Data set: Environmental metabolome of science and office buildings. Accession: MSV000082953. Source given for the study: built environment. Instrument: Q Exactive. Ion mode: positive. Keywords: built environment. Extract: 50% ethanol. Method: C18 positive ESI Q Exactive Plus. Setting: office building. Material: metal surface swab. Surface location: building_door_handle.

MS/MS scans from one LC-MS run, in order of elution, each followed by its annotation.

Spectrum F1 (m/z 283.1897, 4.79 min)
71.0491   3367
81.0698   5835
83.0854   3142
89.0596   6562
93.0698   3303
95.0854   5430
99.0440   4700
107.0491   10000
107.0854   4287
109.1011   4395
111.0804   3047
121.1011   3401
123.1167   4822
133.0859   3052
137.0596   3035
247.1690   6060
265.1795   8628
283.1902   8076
Main product ions: 265.1795 C16H25O3+, 247.1690 C16H23O2+, 107.0491 C7H7O+. Ion formula C16H27O4+; adduct and structure open.

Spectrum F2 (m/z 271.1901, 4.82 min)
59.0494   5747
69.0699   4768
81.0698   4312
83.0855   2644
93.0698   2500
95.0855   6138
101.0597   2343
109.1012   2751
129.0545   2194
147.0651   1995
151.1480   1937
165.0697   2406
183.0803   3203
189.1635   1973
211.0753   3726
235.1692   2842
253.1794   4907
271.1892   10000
Peaks explained: 253.1794 C15H25O3+, 95.0855 C7H11+, 59.0494 C3H7O+. Ion formula C15H27O4+; adduct and structure open.

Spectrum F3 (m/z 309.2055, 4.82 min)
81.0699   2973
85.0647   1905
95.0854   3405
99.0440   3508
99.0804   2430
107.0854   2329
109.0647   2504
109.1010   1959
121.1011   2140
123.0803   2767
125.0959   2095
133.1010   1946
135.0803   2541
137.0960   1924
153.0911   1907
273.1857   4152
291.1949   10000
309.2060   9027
Assigned ions: 291.1949 C18H27O3+, 135.0803 C9H11O+, 123.0803 C8H11O+, 99.0440 C5H7O2+, 95.0854 C7H11+, 81.0699 C6H9+. Ion formula C18H29O4+; adduct and structure open.

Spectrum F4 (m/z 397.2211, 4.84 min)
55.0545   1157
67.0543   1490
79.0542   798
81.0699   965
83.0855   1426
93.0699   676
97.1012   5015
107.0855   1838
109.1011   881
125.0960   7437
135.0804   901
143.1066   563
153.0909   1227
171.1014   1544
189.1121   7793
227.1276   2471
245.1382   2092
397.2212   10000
Level 4: C21H33O7+.

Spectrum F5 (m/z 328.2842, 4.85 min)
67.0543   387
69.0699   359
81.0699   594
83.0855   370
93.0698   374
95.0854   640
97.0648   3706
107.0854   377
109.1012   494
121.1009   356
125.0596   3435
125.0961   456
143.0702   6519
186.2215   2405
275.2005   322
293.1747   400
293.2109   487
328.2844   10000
Main product ions: 186.2215 C12H28N+, 143.0702 C7H11O3+, 125.0596 C7H9O2+, 97.0648 C6H9O+. Ion formula C19H38NO3+; adduct and structure open.

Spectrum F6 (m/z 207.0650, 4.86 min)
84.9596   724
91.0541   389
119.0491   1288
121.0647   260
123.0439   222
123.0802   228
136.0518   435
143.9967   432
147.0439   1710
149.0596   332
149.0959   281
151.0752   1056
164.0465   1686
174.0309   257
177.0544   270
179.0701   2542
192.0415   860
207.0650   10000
Ion formula C11H11O4+; adduct and structure open.

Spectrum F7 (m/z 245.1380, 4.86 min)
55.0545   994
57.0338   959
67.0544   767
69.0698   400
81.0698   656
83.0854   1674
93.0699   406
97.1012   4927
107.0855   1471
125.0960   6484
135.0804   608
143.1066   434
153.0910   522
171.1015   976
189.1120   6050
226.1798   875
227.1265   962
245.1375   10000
Fragment formulas: 189.1120 C9H17O4+, 125.0960 C8H13O+, 97.1012 C7H13+. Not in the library, but it fragments like Diethyl 2-methyl-3-oxosuccinate (CCOC(=O)C(=O)C(C)C(=O)OCC) offset by +42.0470 = +C3H6. 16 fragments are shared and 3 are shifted. So [M+H]+ of C12H20O5. The formula is firmer than the structure. Co-elutes with F4, which gives this ion as a fragment: possibly formed in the source.

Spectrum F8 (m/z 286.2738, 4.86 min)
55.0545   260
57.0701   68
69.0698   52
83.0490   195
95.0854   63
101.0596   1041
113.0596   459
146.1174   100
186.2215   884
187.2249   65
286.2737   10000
Fragment formulas: 186.2215 C12H28N+, 113.0596 C6H9O2+, 101.0596 C5H9O2+, 55.0545 C4H7+. Likely formula C17H36NO2 ([M]+, ion C17H36NO2+). Class: Fatty Acyls.
Chance of each structure for C17H36NO2 [M]+: CCCCCCCCCC[N+](C)(C)CCCCC(=O)O (in silico): 19% | none of these: 81%
